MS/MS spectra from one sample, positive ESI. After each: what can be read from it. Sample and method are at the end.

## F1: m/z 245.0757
115.043 | 12; 125.029 | 28; 133.047 | 8; 148.036 | 13; 155.042 | 55; 156.043 | 6; 163.048 | 17 <C8H7N2O2+ (CH6O4 lost)>; 166.050 | 9 <C8H8NO3+ (CH5NO3 lost)>;
167.041 | 21; 169.033 | 4; 179.043 | 39 <C8H7N2O3+ (CH6O3 lost)>; 181.058 | 6; 191.043 | 64 <C9H7N2O3+ (3 H2O lost)>; 192.044 | 7; 209.053 | 100 <C9H9N2O4+ (2 H2O lost)>; 210.055 | 16;
211.061 | 8; 245.076 | 20 <C9H13N2O6+ precursor>
What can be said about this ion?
Tentative: Pseudouridine (C9H12N2O6, [M+H]+), OCC1OC(c2cnc(O)nc2O)C(O)C1O, or a close isomer. Belongs to Nucleosides, nucleotides, and analogues / Nucleoside and nucleotide analogues. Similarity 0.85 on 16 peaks. tR 17 s.

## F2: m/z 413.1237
100.069 | 4; 130.018 | 5; 130.046 | 12; 136.058 | 100; 137.042 | 4; 162.019 | 10; 162.132 | 4; 200.035 | 6;
218.046 | 11; 224.039 | 4 <C7H6N5O4+>; 225.046 | 6 <C13H9N2S+>; 236.053 | 4; 238.055 | 4; 242.051 | 4 <C7H8N5O5+>; 260.057 | 4; 305.021 | 5 <C13H9N2O5S+>;
370.057 | 4; 413.122 | 24 <C15H21N6O6S+ precursor>
What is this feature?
Likely formula C15H20N6O6S ([M+H]+, ion C15H21N6O6S+). Class: 5'-deoxyribonucleosides. tR 48 s.
Candidates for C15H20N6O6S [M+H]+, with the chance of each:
  CC(=O)NC(CSCC1OC(n2cnc3c(N)ncnc32)C(O)C1O)C(=O)O (in silico), p=0.22
  other, p=0.78

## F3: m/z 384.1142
162.076 | 6; 188.050 | 2; 206.070 | 6 <C13H8N3+>; 234.060 | 10; 252.072 | 100 <C9H10N5O4+ (piece *n1cnc2c(NC(CC(=O)O)C(=O)O)ncnc21)>; 253.079 | 10; 301.996 | 3; 364.264 | 2;
384.116 | 32 <C14H18N5O8+ precursor>
What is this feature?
[M+H]+ of C14H17N5O8: S-N6-succinyladenosine, O=C(O)CC(Nc1ncnc2c1ncn2C1OC(CO)C(O)C1O)C(=O)O. Class: Purine nucleosides. tR 72 s.
Candidates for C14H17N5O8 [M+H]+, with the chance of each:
  S-N6-succinyladenosine, O=C(O)CC(Nc1ncnc2c1ncn2C1OC(CO)C(O)C1O)C(=O)O, p=0.90
  other, p=0.10

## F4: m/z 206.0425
84.954 | 4; 101.053 | 3; 101.981 | 3 <C2NO4+>; 132.043 | 4 <C8H6NO+ (C2H2O3 lost)>; 160.034 | 4; 162.997 | 4; 178.048 | 37 <C9H8NO3+ (CO lost)>; 188.017 | 5;
188.032 | 6 <C10H6NO3+ (H2O lost)>; 206.043 | 100 <C10H8NO4+ precursor>
Identity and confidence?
Likely formula C10H7NO4 ([M+H]+, ion C10H8NO4+). tR 105 s.
Candidates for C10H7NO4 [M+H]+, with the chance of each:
  xanthurenic acid, O=C(O)c1cc(O)c2cccc(O)c2n1, p=0.16
  6-hydroxykynurenic acid, O=C(O)c1cc(=O)c2cc(O)ccc2[nH]1, p=0.05
  other, p=0.79

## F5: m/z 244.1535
85.021 | 15; 101.055 | 2; 103.031 | 3; 132.036 | 3; 146.053 | 3; 181.130 | 4; 185.081 | 39 <C9H13O4+ (C3H9N lost)>; 186.079 | 5;
187.088 | 4; 188.071 | 8; 244.153 | 100 <C12H22NO4+ precursor>
Identity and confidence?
The ion is C12H22NO4+. Class: Fatty Acyls. tR 119 s.

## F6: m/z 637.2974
199.108 | 2 <C9H15N2O3+>; 200.112 | 1; 201.124 | 1; 204.085 | 1; 258.184 | 35 <C17H24NO+>; 259.190 | 5; 434.218 | 6 <C23H32NO7+>; 435.216 | 1;
637.297 | 100 <C31H45N2O12+ precursor>
Annotation?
Likely formula C31H44N2O12 ([M+H]+, ion C31H45N2O12+). Class: Morphinans. tR 134 s.

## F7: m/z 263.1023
120.076 | 6; 130.048 | 6 <C5H8NO3+>; 130.056 | 9; 132.041 | 7; 149.021 | 6 <C8H5O3+>; 157.073 | 100; 158.063 | 18; 175.083 | 63;
175.112 | 8 <C12H15O+ (CN2O3 lost)>; 176.087 | 19; 203.079 | 34 <C11H11N2O2+ (C2H4O2 lost)>; 204.078 | 10; 217.096 | 19 <C12H13N2O2+ (CH2O2 lost)>; 221.092 | 47 <C11H13N2O3+ (C2H2O lost)>; 222.089 | 13; 245.097 | 9;
247.096 | 6; 263.099 | 22 <C13H15N2O4+ precursor>
What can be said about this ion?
Likely formula C13H14N2O4 ([M+H]+, ion C13H15N2O4+). tR 138 s.

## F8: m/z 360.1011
134.043 | 1; 149.067 | 19; 150.053 | 3; 150.068 | 2; 161.066 | 1; 168.043 | 1; 180.007 | 1; 180.033 | 5;
180.064 | 2 <C9H10NO3+>; 181.070 | 4; 182.074 | 1; 198.018 | 1; 212.036 | 22 <C9H10NO3S+>; 213.039 | 2; 326.112 | 2 <C17H16N3O4+ (H2S lost)>; 327.121 | 12;
328.127 | 2; 360.101 | 100 <C17H18N3O4S+ precursor>
Best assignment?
Formula C17H17N3O4S, ion [M+H]+. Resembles Omeprazole sulfide 5-carboxylic acid (COc1ccc2[nH]c(SCc3ncc(C(=O)O)c(OC)c3C)nc2c1) but not peak for peak; possibly an isomer. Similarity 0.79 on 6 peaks. tR 153 s.

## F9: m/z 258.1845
130.045 | 2; 131.044 | 1; 133.061 | 2; 145.064 | 1; 157.064 | 2 <C11H9O+>; 171.112 | 1; 185.096 | 1 <C13H13O+ (C4H11N lost)>; 199.109 | 18 <C14H15O+ (C3H9N lost)>;
200.111 | 1; 201.125 | 16 <C14H17O+ (C3H7N lost)>; 202.129 | 1; 227.144 | 1 <C16H19O+ (CH5N lost)>; 258.184 | 100 <C17H24NO+ precursor>
What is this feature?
The ion is C17H24NO+. Class: Morphinans. tR 153 s.

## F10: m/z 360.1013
149.067 | 23; 150.051 | 2; 150.069 | 2; 163.060 | 1; 180.011 | 1; 180.033 | 4; 180.062 | 2; 181.038 | 1;
181.071 | 3; 182.075 | 1; 198.074 | 2; 212.036 | 19 <C9H10NO3S+>; 213.036 | 2; 326.113 | 2 <C17H16N3O4+ (H2S lost)>; 327.121 | 12; 328.123 | 2;
358.083 | 1; 360.101 | 100 <C17H18N3O4S+ precursor>
Annotation?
Tentative: Omeprazole sulfide 5-carboxylic acid (C17H17N3O4S, [M+H]+), COc1ccc2[nH]c(SCc3ncc(C(=O)O)c(OC)c3C)nc2c1, or a close isomer. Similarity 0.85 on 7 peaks. tR 154 s.

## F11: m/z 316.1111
124.072 | 2; 127.104 | 3; 136.072 | 12; 137.081 | 4; 149.057 | 50; 150.068 | 2 <C4H12N3OS+>; 154.084 | 5 <C8H12NO2+>; 155.105 | 4;
168.046 | 37 <C8H10NOS+>; 188.091 | 2; 227.078 | 2; 257.137 | 2; 268.107 | 2 <C15H14N3O2+ (CH4S lost)>; 270.125 | 2 <C15H16N3O2+ (CH2S lost)>; 270.936 | 3; 283.130 | 14;
314.095 | 2; 316.111 | 100 <C16H18N3O2S+ precursor>
What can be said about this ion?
Likely formula C16H17N3O2S ([M+H]+, ion C16H18N3O2S+). Class: Benzimidazoles. tR 156 s.
Candidates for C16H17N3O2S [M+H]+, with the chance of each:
  Omeprazole 4-desmethylthioether, COc1ccc2nc(SCc3[nH]cc(C)c(=O)c3C)[nH]c2c1, p=0.30
  other, p=0.70

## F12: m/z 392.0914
134.040 | 1; 148.057 | 4; 149.068 | 21; 150.052 | 5; 150.075 | 1 <C5H12NO4+>; 162.046 | 1; 167.024 | 2; 180.061 | 4 <C4H10N3O5+>;
195.021 | 7; 197.018 | 2 <C7H5N2O5+>; 198.073 | 19; 199.074 | 3; 244.023 | 8; 316.112 | 2; 328.129 | 22 <C17H18N3O4+ (O2S lost)>; 329.129 | 2;
339.922 | 1; 392.091 | 100 <C17H18N3O6S+ precursor>
Best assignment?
Likely formula C17H17N3O6S ([M+H]+, ion C17H18N3O6S+). Class: Benzimidazoles. tR 165 s.
Candidates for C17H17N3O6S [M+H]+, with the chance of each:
  COc1ccc2nc(S(=O)(=O)Cc3ncc(C(=O)O)c(OC)c3C)[nH]c2c1 (in silico), p=0.17
  other, p=0.83

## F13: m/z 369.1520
122.021 | 1; 141.019 | 1; 146.986 | 1; 149.102 | 1; 162.997 | 1; 193.118 | 27 <C10H18NaO2+>; 194.121 | 4; 195.061 | 1;
199.021 | 7; 199.050 | 1; 202.061 | 1; 217.031 | 3; 247.130 | 1; 249.139 | 1; 307.146 | 1; 327.994 | 1;
367.141 | 1; 369.152 | 100 <C16H26NaO8+ precursor>
What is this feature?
Likely formula C16H26O8 ([M+Na]+, ion C16H26NaO8+). tR 168 s.

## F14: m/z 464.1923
137.056 | 3; 203.068 | 31 <C12H11O3+>; 204.072 | 5; 288.159 | 97 <C17H22NO3+>; 289.162 | 18; 290.163 | 3; 464.192 | 100 <C23H30NO9+ precursor>
What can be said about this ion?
Likely formula C23H29NO9 ([M+H]+, ion C23H30NO9+). Class: Organooxygen compounds. tR 178 s.
Candidates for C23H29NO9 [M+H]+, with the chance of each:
  COc1cc(C=CC=CC(=O)N2CCCCC2)ccc1OC1OC(C(=O)O)C(O)C(O)C1O (in silico), p=0.20
  other, p=0.80

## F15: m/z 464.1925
137.058 | 3 <C8H9O2+>; 175.071 | 2; 203.068 | 33 <C12H11O3+>; 204.071 | 3; 288.159 | 74 <C17H22NO3+>; 289.165 | 17; 292.198 | 2; 464.192 | 100 <C23H30NO9+ precursor>
Best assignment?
Likely formula C23H29NO9 ([M+H]+, ion C23H30NO9+). Class: Organooxygen compounds. tR 179 s.
Candidates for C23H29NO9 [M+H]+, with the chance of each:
  COc1cc(C=CC=CC(=O)N2CCCCC2)ccc1OC1OC(C(=O)O)C(O)C(O)C1O (in silico), p=0.21
  COc1ccc(C=CC=CC(=O)N2CCCCC2)cc1OC1OC(C(=O)O)C(O)C(O)C1O (in silico), p=0.03
  other, p=0.76

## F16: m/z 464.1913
203.069 | 31 <C12H11O3+>; 204.070 | 4; 288.158 | 100 <C17H22NO3+>; 289.163 | 21; 290.171 | 4; 292.189 | 3; 464.192 | 71 <C23H30NO9+ precursor>
Identity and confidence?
Likely formula C23H29NO9 ([M+H]+, ion C23H30NO9+). Class: Organooxygen compounds. tR 180 s.
Candidates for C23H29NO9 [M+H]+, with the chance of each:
  COc1cc(C=CC=CC(=O)N2CCCCC2)ccc1OC1OC(C(=O)O)C(O)C(O)C1O (in silico), p=0.20
  other, p=0.80

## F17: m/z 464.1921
137.056 | 2; 203.069 | 29 <C12H11O3+>; 204.072 | 5; 288.159 | 100 <C17H22NO3+>; 289.163 | 16; 290.167 | 2; 464.192 | 72 <C23H30NO9+ precursor>
Identity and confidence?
Likely formula C23H29NO9 ([M+H]+, ion C23H30NO9+). Class: Organooxygen compounds. tR 181 s.
Candidates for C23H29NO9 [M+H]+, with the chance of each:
  COc1cc(C=CC=CC(=O)N2CCCCC2)ccc1OC1OC(C(=O)O)C(O)C(O)C1O (in silico), p=0.20
  other, p=0.80

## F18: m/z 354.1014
122.831 | 2; 123.040 | 4; 143.046 | 2; 143.083 | 3; 185.106 | 2; 189.052 | 16 <C11H9O3+>; 190.059 | 2; 193.161 | 2;
206.118 | 3 <C12H16NO2+>; 214.960 | 2; 217.122 | 2; 226.015 | 2; 245.968 | 2; 274.077 | 2; 274.143 | 70 <C16H20NO3+ (SO3 lost)>; 275.143 | 11;
313.016 | 2; 354.100 | 100 <C16H20NO6S+ precursor>
Identity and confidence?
Likely formula C16H19NO6S ([M+H]+, ion C16H20NO6S+). tR 186 s.
Candidates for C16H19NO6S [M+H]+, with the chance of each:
  O=C(C=CC=Cc1ccc(OS(=O)(=O)O)c(O)c1)N1CCCCC1 (in silico), p=0.08
  O=C(C=CC=Cc1ccc(O)c(OS(=O)(=O)O)c1)N1CCCCC1 (in silico), p=0.07
  other, p=0.85

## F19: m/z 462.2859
209.128 | 55; 210.132 | 13; 227.135 | 11; 230.899 | 11; 269.190 | 17 <C19H25O+>; 287.086 | 21; 287.197 | 35 <C19H27O2+>; 289.214 | 18 <C19H29O2+>;
291.125 | 12; 333.221 | 71 <C24H29O+>; 334.223 | 24; 351.237 | 46; 408.252 | 17 <C26H34NO3+ (3 H2O lost)>; 409.256 | 12 <C23H37O6+ (C3H3N lost)>; 426.262 | 100 <C26H36NO4+ (2 H2O lost)>; 427.267 | 30;
444.277 | 20; 460.222 | 12
Identity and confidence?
The ion is C26H40NO6+. Class: Steroids and steroid derivatives. tR 191 s.

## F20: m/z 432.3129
111.081 | 3; 149.130 | 7; 158.076 | 6; 159.110 | 3; 173.126 | 4; 187.153 | 5; 212.122 | 4; 215.180 | 12 <C16H23+>;
224.130 | 3; 243.199 | 5; 252.158 | 4 <C14H22NO3+>; 306.219 | 4; 321.258 | 9 <C24H33+>; 339.269 | 22 <C24H35O+ (C2H7NO3 lost)>; 340.276 | 4; 414.299 | 100 <C26H40NO3+ (H2O lost)>;
415.304 | 31; 432.315 | 15
What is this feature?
[M+H-H2O]+ of C26H43NO5: glycodeoxycholic acid, CC(CCC(=O)NCC(=O)O)C1CCC2C3CCC4CC(O)CCC4(C)C3CC(O)C12C, or an isomer much like it. Class: Steroids and steroid derivatives. tR 214 s.
Candidates, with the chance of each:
  glycodeoxycholic acid, CC(CCC(=O)NCC(=O)O)C1CCC2C3CCC4CC(O)CCC4(C)C3CC(O)C12C as [M+H-H2O]+, p=0.48
  CC(CCC(=O)NCC(=O)O)C1CCC2C3CC=C4CC(O)CCC4(C)C3CCC12C as [M+H]+, p=0.04
  Glycohyodeoxycholic acid, CC(CCC(=O)NCC(=O)O)C1CCC2C3CC(O)C4CC(O)CCC4(C)C3CCC12C as [M+H-H2O]+, p=0.03
  other, p=0.45

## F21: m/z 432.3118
137.102 | 7; 145.096 | 6; 149.129 | 8; 158.078 | 4; 187.109 | 4; 199.148 | 5 <C15H19+>; 201.165 | 4; 215.176 | 8;
252.159 | 7 <C14H22NO3+>; 309.120 | 4; 311.266 | 4; 317.895 | 4; 321.253 | 9 <C24H33+>; 339.262 | 10; 414.079 | 5; 414.299 | 100 <C26H40NO3+ (H2O lost)>;
415.298 | 13; 432.309 | 14 <C26H42NO4+ precursor>
What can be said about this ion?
The ion is C26H42NO4+. tR 215 s.

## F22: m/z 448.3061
95.075 | 5; 199.148 | 9 <C15H19+>; 209.129 | 6 <C16H17+>; 259.155 | 5 <C13H23O5+>; 309.257 | 42 <C23H33+>; 310.262 | 12; 319.238 | 5 <C24H31+>; 337.254 | 18 <C24H33O+>;
338.263 | 9; 355.262 | 44 <C24H35O2+ (C2H7NO3 lost)>; 355.310 | 5; 356.268 | 7; 373.272 | 29 <C24H37O3+ (C2H5NO2 lost)>; 374.276 | 6; 412.283 | 9 <C26H38NO3+ (2 H2O lost)>; 430.296 | 21 <C26H40NO4+ (H2O lost)>;
446.237 | 6; 448.305 | 100 <C26H42NO5+ precursor>
Annotation?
The ion is C26H42NO5+. Class: Steroids and steroid derivatives. tR 216 s.

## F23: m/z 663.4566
251.045 | 2; 327.072 | 2; 383.137 | 6 <C22H24O4P+>; 384.148 | 1; 439.205 | 9 <C26H32O4P+>; 440.222 | 2; 495.267 | 28 <C30H40O4P+>; 496.269 | 10;
551.330 | 39 <C34H48O4P+>; 552.332 | 13; 553.334 | 4; 607.393 | 54 <C38H56O4P+ (C4H8 lost)>; 608.393 | 20; 609.395 | 5; 663.454 | 100 <C42H64O4P+ precursor>
Annotation?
Level 2: Tris(2,4-di-tert-butylphenyl)phosphate | C42H63O4P | [M+H]+ | CC(C)(C)c1cc(C(C)(C)C)ccc1OP(=O)(Oc1ccc(C(C)(C)C)cc1C(C)(C)C)Oc1ccc(C(C)(C)C)cc1C(C)(C)C. Belongs to Organic acids and derivatives / Organic phosphoric acids and derivatives. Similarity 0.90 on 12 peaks. tR 385 s.

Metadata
Species: Homo sapiens
MS platform: maXis
Material: urine
Clinical group: healthy
Data set: DrugMetabolism
